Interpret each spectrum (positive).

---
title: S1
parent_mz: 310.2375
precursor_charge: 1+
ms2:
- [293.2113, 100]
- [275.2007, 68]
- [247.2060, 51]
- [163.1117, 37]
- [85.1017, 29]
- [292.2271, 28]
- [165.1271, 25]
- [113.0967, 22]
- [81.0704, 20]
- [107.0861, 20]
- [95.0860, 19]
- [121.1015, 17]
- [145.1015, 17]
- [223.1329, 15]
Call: Ion formula C18H32NO3+; adduct and structure open. Estimated probability 0.99. tR 5.7 min.
Peak formulas, by exact mass: 81.0704: C6H9+; 85.1017: C6H13+; 95.0860: C7H11+; 107.0861: C8H11+; 113.0967: C7H13O+; 145.1015: C11H13+; 163.1117: C11H15O+; 165.1271: C11H17O+; 223.1329: C13H19O3+; 247.2060: C17H27O+; 275.2007: C18H27O2+; 292.2271: C18H30NO2+; 293.2113: C18H29O3+

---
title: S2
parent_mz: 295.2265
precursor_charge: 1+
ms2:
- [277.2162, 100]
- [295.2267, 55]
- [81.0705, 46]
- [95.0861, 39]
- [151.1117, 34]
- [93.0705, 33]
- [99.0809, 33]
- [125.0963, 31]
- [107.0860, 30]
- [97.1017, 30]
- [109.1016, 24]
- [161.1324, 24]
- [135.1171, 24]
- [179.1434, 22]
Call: Ion formula C18H31O3+; adduct and structure open. Estimated probability 1.00. tR 5.7 min.
Peak formulas, by exact mass: 81.0705: C6H9+; 93.0705: C7H9+; 95.0861: C7H11+; 97.1017: C7H13+; 99.0809: C6H11O+; 107.0860: C8H11+; 109.1016: C8H13+; 125.0963: C8H13O+; 151.1117: C10H15O+; 161.1324: C12H17+; 179.1434: C12H19O+; 277.2162: C18H29O2+; 295.2267: precursor

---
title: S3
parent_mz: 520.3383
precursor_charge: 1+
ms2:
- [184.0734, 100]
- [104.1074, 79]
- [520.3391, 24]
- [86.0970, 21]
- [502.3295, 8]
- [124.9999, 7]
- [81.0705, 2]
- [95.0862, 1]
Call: lysophosphatidylcholine; LPC 18:2; C26H50NO7P; [M+H]+. The chain is known only by its carbons and double bonds. tR 5.8 min.
Peak formulas, by exact mass: 86.0970: C5H12N+; 104.1074: C5H14NO+; 124.9999: C2H6O4P+; 184.0734: C5H15NO4P+; 502.3295: C26H49NO6P+; 520.3391: precursor

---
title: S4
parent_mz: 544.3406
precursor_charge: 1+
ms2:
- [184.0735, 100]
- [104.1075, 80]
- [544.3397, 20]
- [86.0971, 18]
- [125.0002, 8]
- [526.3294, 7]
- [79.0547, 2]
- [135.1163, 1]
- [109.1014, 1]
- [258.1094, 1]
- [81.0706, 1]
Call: [M+H]+ of LPC 20:4, C28H50NO7P (rule-based lipid annotation). tR 5.9 min.
Peak formulas, by exact mass: 86.0971: C5H12N+; 104.1075: C5H14NO+; 125.0002: C2H6O4P+; 184.0735: C5H15NO4P+; 526.3294: C28H49NO6P+; 544.3397: precursor

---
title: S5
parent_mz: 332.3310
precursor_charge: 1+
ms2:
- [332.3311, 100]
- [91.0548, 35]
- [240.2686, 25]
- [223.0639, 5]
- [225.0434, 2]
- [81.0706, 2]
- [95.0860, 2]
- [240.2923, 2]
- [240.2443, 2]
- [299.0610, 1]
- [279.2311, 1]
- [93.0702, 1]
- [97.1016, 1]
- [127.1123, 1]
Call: Benzyl-dimethyl-tetradecylammonium, CCCCCCCCCCCCCC[N+](C)(C)Cc1ccccc1 or a close isomer (C23H42N, [M]+). Likely class: Benzene and substituted derivatives. Estimated probability 0.94. tR 5.9 min.
Chance of each structure for C23H42N [M]+: Benzyl-dimethyl-tetradecylammonium, CCCCCCCCCCCCCC[N+](C)(C)Cc1ccccc1, p=94%; not listed, p=6%
Peak formulas, by exact mass: 81.0706: C6H9+; 91.0548: C7H7+; 95.0860: C7H11+; 240.2686: C16H34N+; 332.3311: precursor

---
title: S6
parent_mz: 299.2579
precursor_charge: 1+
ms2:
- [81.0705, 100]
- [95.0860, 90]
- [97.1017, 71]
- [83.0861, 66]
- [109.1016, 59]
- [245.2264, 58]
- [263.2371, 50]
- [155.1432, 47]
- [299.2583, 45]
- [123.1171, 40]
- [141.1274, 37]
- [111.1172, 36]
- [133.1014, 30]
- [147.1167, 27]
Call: Ion formula C18H35O3+; adduct and structure open. Estimated probability 1.00. tR 5.9 min.
Peak formulas, by exact mass: 81.0705: C6H9+; 83.0861: C6H11+; 95.0860: C7H11+; 97.1017: C7H13+; 109.1016: C8H13+; 111.1172: C8H15+; 123.1171: C9H15+; 141.1274: C9H17O+; 147.1167: C11H15+; 155.1432: C10H19O+; 245.2264: C18H29+; 263.2371: C18H31O+; 299.2583: precursor

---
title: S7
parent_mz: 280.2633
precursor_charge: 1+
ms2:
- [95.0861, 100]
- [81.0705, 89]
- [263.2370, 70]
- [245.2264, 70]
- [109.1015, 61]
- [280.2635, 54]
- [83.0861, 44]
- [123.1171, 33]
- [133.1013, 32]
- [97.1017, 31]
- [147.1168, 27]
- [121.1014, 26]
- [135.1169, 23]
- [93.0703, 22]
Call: Ion formula C18H34NO+; adduct and structure open. Estimated probability 0.99. tR 5.9 min.
Peak formulas, by exact mass: 81.0705: C6H9+; 83.0861: C6H11+; 93.0703: C7H9+; 95.0861: C7H11+; 97.1017: C7H13+; 109.1015: C8H13+; 123.1171: C9H15+; 147.1168: C11H15+; 245.2264: C18H29+; 263.2370: C18H31O+; 280.2635: precursor

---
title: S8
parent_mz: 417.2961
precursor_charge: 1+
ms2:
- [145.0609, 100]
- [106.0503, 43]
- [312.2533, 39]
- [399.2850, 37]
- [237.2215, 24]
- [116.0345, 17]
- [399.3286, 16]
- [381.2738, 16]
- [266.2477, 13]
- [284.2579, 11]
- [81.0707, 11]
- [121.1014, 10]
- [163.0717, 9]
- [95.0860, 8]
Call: Likely formula C21H40N2O6 ([M+H]+, ion C21H41N2O6+). Estimated probability 0.96. tR 6.0 min.
Chance of each structure for C21H40N2O6 [M+H]+: CCCCCCCCCCCCCC(O)CC(=O)NCC(=O)NC(CO)C(=O)O (in silico), p=15%; CC(C)CCCCCCCCCCC(O)CC(=O)NCC(=O)NC(CO)C(=O)O (in silico), p=6%; not listed, p=79%
Peak formulas, by exact mass: 81.0707: C6H9+; 95.0860: C7H11+; 106.0503: C3H8NO3+; 116.0345: C4H6NO3+; 145.0609: C5H9N2O3+; 163.0717: C5H11N2O4+; 237.2215: C16H29O+; 266.2477: C17H32NO+; 312.2533: C18H34NO3+; 399.2850: C21H39N2O5+

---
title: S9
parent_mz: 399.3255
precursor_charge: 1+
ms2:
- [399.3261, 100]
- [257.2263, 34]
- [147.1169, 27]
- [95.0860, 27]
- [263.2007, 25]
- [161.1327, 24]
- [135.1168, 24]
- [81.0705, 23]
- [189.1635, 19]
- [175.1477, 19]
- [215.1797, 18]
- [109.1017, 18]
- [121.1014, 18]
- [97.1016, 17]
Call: Ion formula C27H43O2+; adduct and structure open. Likely class: Steroids and steroid derivatives. Estimated probability 1.00. tR 6.0 min.
Peak formulas, by exact mass: 81.0705: C6H9+; 95.0860: C7H11+; 97.1016: C7H13+; 109.1017: C8H13+; 147.1169: C11H15+; 161.1327: C12H17+; 175.1477: C13H19+; 189.1635: C14H21+; 215.1797: C16H23+; 257.2263: C19H29+; 263.2007: C17H27O2+; 399.3261: precursor

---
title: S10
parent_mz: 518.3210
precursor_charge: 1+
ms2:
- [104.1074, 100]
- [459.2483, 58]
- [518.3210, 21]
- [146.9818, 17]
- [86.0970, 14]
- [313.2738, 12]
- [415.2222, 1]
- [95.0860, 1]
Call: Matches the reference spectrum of LPC 16:0: C24H50NO7P, ion [M+Na]+. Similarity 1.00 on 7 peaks. tR 6.0 min.
Peak formulas, by exact mass: 86.0970: C5H12N+; 95.0860: C7H11+; 104.1074: C5H14NO+; 146.9818: C2H5NaO4P+; 313.2738: C19H37O3+; 415.2222: C19H37NaO6P+; 459.2483: C21H41NaO7P+; 518.3210: precursor

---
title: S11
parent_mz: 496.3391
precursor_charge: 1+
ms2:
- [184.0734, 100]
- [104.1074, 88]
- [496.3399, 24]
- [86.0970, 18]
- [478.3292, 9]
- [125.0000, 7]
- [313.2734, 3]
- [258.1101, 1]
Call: Level 3: LPC 16:0 | C24H50NO7P | [M+H]+. tR 6.0 min.
Peak formulas, by exact mass: 86.0970: C5H12N+; 104.1074: C5H14NO+; 125.0000: C2H6O4P+; 184.0734: C5H15NO4P+; 478.3292: C24H49NO6P+; 496.3399: precursor

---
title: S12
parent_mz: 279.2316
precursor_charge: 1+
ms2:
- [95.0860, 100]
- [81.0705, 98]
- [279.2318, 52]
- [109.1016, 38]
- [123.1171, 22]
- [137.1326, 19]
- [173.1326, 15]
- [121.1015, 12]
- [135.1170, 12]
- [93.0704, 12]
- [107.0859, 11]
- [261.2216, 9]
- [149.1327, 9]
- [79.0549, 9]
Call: FA 18:3, C18H30O2, [M+H]+ (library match). The chain is known only by its carbons and double bonds. (fatty acid). tR 6.0 min.
Peak formulas, by exact mass: 79.0549: C6H7+; 81.0705: C6H9+; 93.0704: C7H9+; 95.0860: C7H11+; 107.0859: C8H11+; 109.1016: C8H13+; 123.1171: C9H15+; 137.1326: C10H17+; 149.1327: C11H17+; 261.2216: C18H29O+; 279.2318: precursor

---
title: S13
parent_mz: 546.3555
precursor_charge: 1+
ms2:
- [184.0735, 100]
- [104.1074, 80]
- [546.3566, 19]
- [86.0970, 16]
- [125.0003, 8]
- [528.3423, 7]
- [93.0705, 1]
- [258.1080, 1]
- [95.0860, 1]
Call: [M+H]+ of LPC 20:3, C28H52NO7P (rule-based lipid annotation). tR 6.0 min.
Peak formulas, by exact mass: 86.0970: C5H12N+; 104.1074: C5H14NO+; 125.0003: C2H6O4P+; 184.0735: C5H15NO4P+; 546.3566: precursor

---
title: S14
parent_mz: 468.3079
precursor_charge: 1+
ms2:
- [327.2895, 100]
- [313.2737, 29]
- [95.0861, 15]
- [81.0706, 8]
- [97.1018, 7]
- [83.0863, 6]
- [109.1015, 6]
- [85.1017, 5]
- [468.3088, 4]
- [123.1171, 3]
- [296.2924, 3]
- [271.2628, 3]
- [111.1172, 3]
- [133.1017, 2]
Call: Lipid: LPE 17:0 (C22H46NO7P, [M+H]+). tR 6.0 min.
Peak formulas, by exact mass: 81.0706: C6H9+; 83.0863: C6H11+; 85.1017: C6H13+; 95.0861: C7H11+; 97.1018: C7H13+; 109.1015: C8H13+; 313.2737: C19H37O3+; 327.2895: C20H39O3+; 468.3088: precursor

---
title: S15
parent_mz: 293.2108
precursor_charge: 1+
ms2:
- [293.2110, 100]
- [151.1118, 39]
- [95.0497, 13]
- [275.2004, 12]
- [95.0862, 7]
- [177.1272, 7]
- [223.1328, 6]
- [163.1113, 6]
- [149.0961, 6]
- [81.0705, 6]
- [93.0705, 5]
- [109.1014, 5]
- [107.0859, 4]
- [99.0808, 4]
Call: Ion formula C18H29O3+; adduct and structure open. Estimated probability 1.00. tR 6.0 min.
Peak formulas, by exact mass: 81.0705: C6H9+; 93.0705: C7H9+; 95.0497: C6H7O+; 95.0862: C7H11+; 99.0808: C6H11O+; 107.0859: C8H11+; 109.1014: C8H13+; 149.0961: C10H13O+; 151.1118: C10H15O+; 163.1113: C11H15O+; 177.1272: C12H17O+; 223.1328: C13H19O3+; 275.2004: C18H27O2+; 293.2110: precursor

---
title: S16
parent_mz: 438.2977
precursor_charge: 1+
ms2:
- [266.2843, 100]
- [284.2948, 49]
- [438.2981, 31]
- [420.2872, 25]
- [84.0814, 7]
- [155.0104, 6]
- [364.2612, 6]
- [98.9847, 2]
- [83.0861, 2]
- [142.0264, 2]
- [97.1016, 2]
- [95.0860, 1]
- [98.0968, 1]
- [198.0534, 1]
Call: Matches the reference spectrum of LPE O-16:1: C21H44NO6P, ion [M+H]+. Double-bond position and branching are not determined. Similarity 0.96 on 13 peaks. tR 6.1 min.
Peak formulas, by exact mass: 83.0861: C6H11+; 84.0814: C5H10N+; 95.0860: C7H11+; 97.1016: C7H13+; 98.0968: C6H12N+; 98.9847: H4O4P+; 142.0264: C2H9NO4P+; 155.0104: C3H8O5P+; 198.0534: C5H13NO5P+; 266.2843: C18H36N+; 284.2948: C18H38NO+; 364.2612: C18H39NO4P+; 420.2872: C21H43NO5P+; 438.2981: precursor

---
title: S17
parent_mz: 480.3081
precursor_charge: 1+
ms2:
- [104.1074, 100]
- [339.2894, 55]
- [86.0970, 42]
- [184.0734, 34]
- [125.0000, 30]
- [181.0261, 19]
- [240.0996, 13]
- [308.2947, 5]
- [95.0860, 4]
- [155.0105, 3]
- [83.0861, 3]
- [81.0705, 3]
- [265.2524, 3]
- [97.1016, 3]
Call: Ion formula C23H47NO7P+; adduct and structure open. Estimated probability 1.00. tR 6.1 min.
Peak formulas, by exact mass: 86.0970: C5H12N+; 104.1074: C5H14NO+; 125.0000: C2H6O4P+; 181.0261: C5H10O5P+; 184.0734: C5H15NO4P+; 240.0996: C8H19NO5P+; 308.2947: C20H38NO+; 339.2894: C21H39O3+

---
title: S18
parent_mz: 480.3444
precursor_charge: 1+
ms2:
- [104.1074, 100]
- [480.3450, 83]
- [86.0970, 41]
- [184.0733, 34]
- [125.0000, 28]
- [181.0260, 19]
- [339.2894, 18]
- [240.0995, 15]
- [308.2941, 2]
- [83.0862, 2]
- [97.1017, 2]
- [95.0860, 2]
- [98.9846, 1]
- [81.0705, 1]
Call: Likely formula C24H50NO6P ([M+H]+, ion C24H51NO6P+). Likely class: Glycerophospholipids. Estimated probability 0.96. tR 6.1 min.
Peak formulas, by exact mass: 86.0970: C5H12N+; 104.1074: C5H14NO+; 125.0000: C2H6O4P+; 181.0260: C5H10O5P+; 184.0733: C5H15NO4P+; 240.0995: C8H19NO5P+; 339.2894: C21H39O3+; 480.3450: precursor

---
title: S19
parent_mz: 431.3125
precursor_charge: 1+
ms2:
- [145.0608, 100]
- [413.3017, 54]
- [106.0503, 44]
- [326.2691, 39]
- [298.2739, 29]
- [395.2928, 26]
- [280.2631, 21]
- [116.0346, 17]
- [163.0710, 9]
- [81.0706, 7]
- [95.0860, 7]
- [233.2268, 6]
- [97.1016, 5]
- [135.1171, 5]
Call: Likely formula C22H42N2O6 ([M+H]+, ion C22H43N2O6+). Likely class: Carboxylic acids and derivatives. Estimated probability 0.98. tR 6.1 min.
Chance of each structure for C22H42N2O6 [M+H]+: N-3-hydroxy-13-methyl-hexadecanoyl glycyl-serine, CC(C)CCCCCCCCCCCC(O)CC(=O)NCC(=O)NC(CO)C(=O)O, p=30%; CCCCCCCCCCCCCCC(O)CC(=O)NCC(=O)NC(CO)C(=O)O (in silico), p=3%; CCCC(C)CCCCCCCCCC(O)CC(=O)NCC(=O)NC(CO)C(=O)O, p=3%; not listed, p=64%
Peak formulas, by exact mass: 81.0706: C6H9+; 95.0860: C7H11+; 97.1016: C7H13+; 106.0503: C3H8NO3+; 116.0346: C4H6NO3+; 145.0608: C5H9N2O3+; 163.0710: C5H11N2O4+; 233.2268: C17H29+; 298.2739: C18H36NO2+; 326.2691: C19H36NO3+; 413.3017: C22H41N2O5+

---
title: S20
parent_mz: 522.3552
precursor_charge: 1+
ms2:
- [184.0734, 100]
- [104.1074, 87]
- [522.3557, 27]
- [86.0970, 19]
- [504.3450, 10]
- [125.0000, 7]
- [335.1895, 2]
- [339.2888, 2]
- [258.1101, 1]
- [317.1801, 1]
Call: LPC 18:1, C26H52NO7P, [M+H]+; lysophosphatidylcholine by its class-specific fragments. tR 6.1 min.
Peak formulas, by exact mass: 86.0970: C5H12N+; 104.1074: C5H14NO+; 125.0000: C2H6O4P+; 184.0734: C5H15NO4P+; 504.3450: C26H51NO6P+; 522.3557: precursor

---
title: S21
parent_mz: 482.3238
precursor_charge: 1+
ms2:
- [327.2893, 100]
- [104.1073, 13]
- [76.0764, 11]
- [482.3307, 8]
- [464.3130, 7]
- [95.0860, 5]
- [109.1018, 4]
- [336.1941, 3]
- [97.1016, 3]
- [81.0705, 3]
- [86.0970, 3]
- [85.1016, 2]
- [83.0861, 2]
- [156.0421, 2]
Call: Likely formula C23H48NO7P ([M+H]+, ion C23H49NO7P+). Likely class: Glycerophospholipids. Estimated probability 0.99. tR 6.2 min.
Chance of each structure for C23H48NO7P [M+H]+: CCCCCCCCCCCCCCCCC(=O)OCC(O)COP(=O)(O)OCCNC (in silico), p=17%; not listed, p=83%
Peak formulas, by exact mass: 76.0764: C3H10NO+; 95.0860: C7H11+; 104.1073: C5H14NO+; 327.2893: C20H39O3+; 482.3307: precursor

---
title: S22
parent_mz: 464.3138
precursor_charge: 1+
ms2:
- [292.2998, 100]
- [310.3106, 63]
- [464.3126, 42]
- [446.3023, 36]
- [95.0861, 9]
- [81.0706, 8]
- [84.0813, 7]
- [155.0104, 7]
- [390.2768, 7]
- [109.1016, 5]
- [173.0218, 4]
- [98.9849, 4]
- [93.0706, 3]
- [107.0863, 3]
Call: Likely formula C23H46NO6P ([M+H]+, ion C23H47NO6P+). Likely class: Glycerophospholipids. Estimated probability 0.96. tR 6.2 min.
Chance of each structure for C23H46NO6P [M+H]+: CCCCCC=CCC=CCCCCCCCCNCCOP(=O)(O)OCC(O)CO (in silico), p=13%; not listed, p=87%
Peak formulas, by exact mass: 81.0706: C6H9+; 84.0813: C5H10N+; 95.0861: C7H11+; 109.1016: C8H13+; 155.0104: C3H8O5P+; 292.2998: C20H38N+; 310.3106: C20H40NO+; 390.2768: C20H41NO4P+; 464.3126: precursor

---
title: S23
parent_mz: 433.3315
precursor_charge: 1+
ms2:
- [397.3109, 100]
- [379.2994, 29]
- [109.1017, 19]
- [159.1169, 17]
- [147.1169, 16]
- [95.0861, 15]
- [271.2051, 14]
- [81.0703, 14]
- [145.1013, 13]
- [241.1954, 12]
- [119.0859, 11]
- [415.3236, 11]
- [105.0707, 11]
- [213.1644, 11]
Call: Ion formula C27H45O4+; adduct and structure open. Likely class: Steroids and steroid derivatives. Estimated probability 1.00. tR 6.2 min.
Peak formulas, by exact mass: 81.0703: C6H9+; 95.0861: C7H11+; 105.0707: C8H9+; 109.1017: C8H13+; 119.0859: C9H11+; 145.1013: C11H13+; 147.1169: C11H15+; 159.1169: C12H15+; 213.1644: C16H21+; 241.1954: C18H25+; 379.2994: C27H39O+; 397.3109: C27H41O2+

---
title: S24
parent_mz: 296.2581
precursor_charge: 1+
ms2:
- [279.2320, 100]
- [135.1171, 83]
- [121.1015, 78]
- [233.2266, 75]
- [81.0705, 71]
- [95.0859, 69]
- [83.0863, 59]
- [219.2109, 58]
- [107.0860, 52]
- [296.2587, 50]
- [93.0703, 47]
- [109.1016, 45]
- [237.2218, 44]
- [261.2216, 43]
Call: Ion formula C18H34NO2+; adduct and structure open. Estimated probability 0.99. tR 6.2 min.
Peak formulas, by exact mass: 81.0705: C6H9+; 83.0863: C6H11+; 93.0703: C7H9+; 95.0859: C7H11+; 107.0860: C8H11+; 109.1016: C8H13+; 219.2109: C16H27+; 233.2266: C17H29+; 237.2218: C16H29O+; 261.2216: C18H29O+; 279.2320: C18H31O2+; 296.2587: precursor

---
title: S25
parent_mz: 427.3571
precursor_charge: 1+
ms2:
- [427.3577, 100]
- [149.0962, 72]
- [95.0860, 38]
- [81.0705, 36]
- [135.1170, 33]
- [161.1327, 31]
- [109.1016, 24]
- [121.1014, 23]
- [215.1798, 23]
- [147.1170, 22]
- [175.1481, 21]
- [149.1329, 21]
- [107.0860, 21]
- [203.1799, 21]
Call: Ion formula C29H47O2+; adduct and structure open. Estimated probability 0.99. tR 6.3 min.
Peak formulas, by exact mass: 81.0705: C6H9+; 95.0860: C7H11+; 107.0860: C8H11+; 109.1016: C8H13+; 147.1170: C11H15+; 149.0962: C10H13O+; 149.1329: C11H17+; 161.1327: C12H17+; 175.1481: C13H19+; 203.1799: C15H23+; 215.1798: C16H23+; 427.3577: precursor

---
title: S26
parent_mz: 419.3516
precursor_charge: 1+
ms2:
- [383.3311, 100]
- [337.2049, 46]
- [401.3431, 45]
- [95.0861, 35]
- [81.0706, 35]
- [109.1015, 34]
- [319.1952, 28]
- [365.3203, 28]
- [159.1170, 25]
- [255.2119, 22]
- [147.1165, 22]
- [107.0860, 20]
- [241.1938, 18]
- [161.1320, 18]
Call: Ion formula C27H47O3+; adduct and structure open. Likely class: Steroids and steroid derivatives. Estimated probability 0.99. tR 6.4 min.
Peak formulas, by exact mass: 81.0706: C6H9+; 95.0861: C7H11+; 107.0860: C8H11+; 109.1015: C8H13+; 147.1165: C11H15+; 159.1170: C12H15+; 161.1320: C12H17+; 365.3203: C27H41+; 383.3311: C27H43O+; 401.3431: C27H45O2+

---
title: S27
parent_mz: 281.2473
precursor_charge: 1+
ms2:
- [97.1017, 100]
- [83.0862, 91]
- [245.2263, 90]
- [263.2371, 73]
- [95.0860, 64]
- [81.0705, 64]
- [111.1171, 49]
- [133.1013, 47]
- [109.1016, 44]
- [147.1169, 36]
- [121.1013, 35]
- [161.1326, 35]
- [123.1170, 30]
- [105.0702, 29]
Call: Ion formula C18H33O2+; adduct and structure open. Likely class: Fatty Acyls. Estimated probability 1.00. tR 6.4 min.
Peak formulas, by exact mass: 81.0705: C6H9+; 83.0862: C6H11+; 95.0860: C7H11+; 97.1017: C7H13+; 105.0702: C8H9+; 109.1016: C8H13+; 111.1171: C8H15+; 123.1170: C9H15+; 147.1169: C11H15+; 245.2263: C18H29+; 263.2371: C18H31O+

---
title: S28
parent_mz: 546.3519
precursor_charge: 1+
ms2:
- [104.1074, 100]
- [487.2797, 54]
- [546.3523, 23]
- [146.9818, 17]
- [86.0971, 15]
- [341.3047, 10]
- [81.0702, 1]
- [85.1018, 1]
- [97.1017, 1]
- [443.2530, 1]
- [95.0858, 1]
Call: [M+Na]+ of LPC 18:0, C26H54NO7P; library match, given at the level the spectrum supports. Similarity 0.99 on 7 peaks. tR 6.4 min.
Peak formulas, by exact mass: 81.0702: C6H9+; 85.1018: C6H13+; 86.0971: C5H12N+; 95.0858: C7H11+; 104.1074: C5H14NO+; 146.9818: C2H5NaO4P+; 341.3047: C21H41O3+; 443.2530: C21H41NaO6P+; 487.2797: C23H45NaO7P+; 546.3523: precursor

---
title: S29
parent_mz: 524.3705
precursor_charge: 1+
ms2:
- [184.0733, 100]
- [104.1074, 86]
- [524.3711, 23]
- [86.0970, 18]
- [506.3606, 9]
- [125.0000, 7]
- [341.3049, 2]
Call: Level 3: LPC 18:0 | C26H54NO7P | [M+H]+. tR 6.4 min.
Peak formulas, by exact mass: 86.0970: C5H12N+; 104.1074: C5H14NO+; 125.0000: C2H6O4P+; 184.0733: C5H15NO4P+; 506.3606: C26H53NO6P+; 524.3711: precursor

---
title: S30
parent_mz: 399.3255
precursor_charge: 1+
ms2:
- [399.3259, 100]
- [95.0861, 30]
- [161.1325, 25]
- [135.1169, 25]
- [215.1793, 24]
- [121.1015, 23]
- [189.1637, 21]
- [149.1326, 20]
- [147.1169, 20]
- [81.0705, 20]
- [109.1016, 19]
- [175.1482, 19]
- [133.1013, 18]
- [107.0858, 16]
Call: Level 3: related to the [M+H-2H2O]+ ion of ChenoDeoxyCholic acid, CC(CCC(=O)O)C1CCC2C3C(O)CC4CC(O)CCC4(C)C3CCC12C, with +C3H6 (+42.0470 Da). 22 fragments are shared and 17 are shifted. That gives C27H43O2+. The formula is firmer than the structure. tR 6.4 min.
Peak formulas, by exact mass: 81.0705: C6H9+; 95.0861: C7H11+; 107.0858: C8H11+; 109.1016: C8H13+; 147.1169: C11H15+; 149.1326: C11H17+; 161.1325: C12H17+; 175.1482: C13H19+; 189.1637: C14H21+; 215.1793: C16H23+; 399.3259: precursor

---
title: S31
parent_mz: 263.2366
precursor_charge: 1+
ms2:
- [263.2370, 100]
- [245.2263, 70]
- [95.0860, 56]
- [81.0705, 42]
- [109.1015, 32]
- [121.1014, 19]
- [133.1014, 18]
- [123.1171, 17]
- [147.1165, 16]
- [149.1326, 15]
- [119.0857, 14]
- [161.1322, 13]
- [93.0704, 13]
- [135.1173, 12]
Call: Ion formula C18H31O+; adduct and structure open. Likely class: Fatty Acyls. Estimated probability 1.00. tR 6.5 min.
Peak formulas, by exact mass: 81.0705: C6H9+; 93.0704: C7H9+; 95.0860: C7H11+; 109.1015: C8H13+; 119.0857: C9H11+; 123.1171: C9H15+; 147.1165: C11H15+; 149.1326: C11H17+; 161.1322: C12H17+; 245.2263: C18H29+; 263.2370: precursor

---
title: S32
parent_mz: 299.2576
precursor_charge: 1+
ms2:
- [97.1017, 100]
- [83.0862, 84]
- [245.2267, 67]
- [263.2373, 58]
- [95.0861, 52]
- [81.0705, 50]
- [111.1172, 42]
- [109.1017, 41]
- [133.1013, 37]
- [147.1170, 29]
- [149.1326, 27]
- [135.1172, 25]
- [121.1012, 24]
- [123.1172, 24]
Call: Ion formula C18H35O3+; adduct and structure open. Estimated probability 1.00. tR 6.5 min.
Peak formulas, by exact mass: 81.0705: C6H9+; 83.0862: C6H11+; 95.0861: C7H11+; 97.1017: C7H13+; 109.1017: C8H13+; 111.1172: C8H15+; 123.1172: C9H15+; 147.1170: C11H15+; 149.1326: C11H17+; 245.2267: C18H29+; 263.2373: C18H31O+

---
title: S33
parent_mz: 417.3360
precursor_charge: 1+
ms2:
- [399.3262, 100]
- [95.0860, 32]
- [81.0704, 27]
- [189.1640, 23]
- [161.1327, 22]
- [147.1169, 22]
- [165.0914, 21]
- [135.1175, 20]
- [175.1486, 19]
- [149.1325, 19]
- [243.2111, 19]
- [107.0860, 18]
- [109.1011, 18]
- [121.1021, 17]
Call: Ion formula C27H45O3+; adduct and structure open. Likely class: Steroids and steroid derivatives. Estimated probability 1.00. tR 6.5 min.
Chance of each structure: 3beta,7beta-Dihydroxy-5beta-cholestan-26-oic acid, CC(CCCC(C)C1CCC2C3C(O)CC4CC(O)CCC4(C)C3CCC12C)C(=O)O as [M+H-H2O]+, p=12%; 3beta,12alpha-Dihydroxy-5beta-cholestan-26-oic acid, CC(CCCC(C)C1CCC2C3CCC4CC(O)CCC4(C)C3CC(O)C12C)C(=O)O as [M+H-H2O]+, p=5%; 3-hydroxy-5-cholestenoic acid, CC(CCCC(C)C1CCC2C3CC=C4CC(O)CCC4(C)C3CCC12C)C(=O)O as [M+H]+, p=4%; not listed, p=79%
Peak formulas, by exact mass: 81.0704: C6H9+; 95.0860: C7H11+; 107.0860: C8H11+; 109.1011: C8H13+; 147.1169: C11H15+; 149.1325: C11H17+; 161.1327: C12H17+; 165.0914: C10H13O2+; 175.1486: C13H19+; 189.1640: C14H21+; 243.2111: C18H27+; 399.3262: C27H43O2+

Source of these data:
Species: Mus musculus
Mass spectrometer: Q Exactive
Study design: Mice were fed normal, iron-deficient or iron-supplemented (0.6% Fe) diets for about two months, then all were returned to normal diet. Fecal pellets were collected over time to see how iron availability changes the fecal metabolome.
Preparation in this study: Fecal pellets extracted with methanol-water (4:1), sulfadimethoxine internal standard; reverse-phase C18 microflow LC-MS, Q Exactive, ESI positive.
Sample: treatment: iron-supplemented diet (0.6% Fe); time: day 19; health: healthy; diet phase: returned to normal diet; material: feces; extract: methanol-water (4:1); method: C18 reverse phase, ESI positive, Q Exactive, microflow
Study: 09182020 Mouse diet study microflow
MassIVE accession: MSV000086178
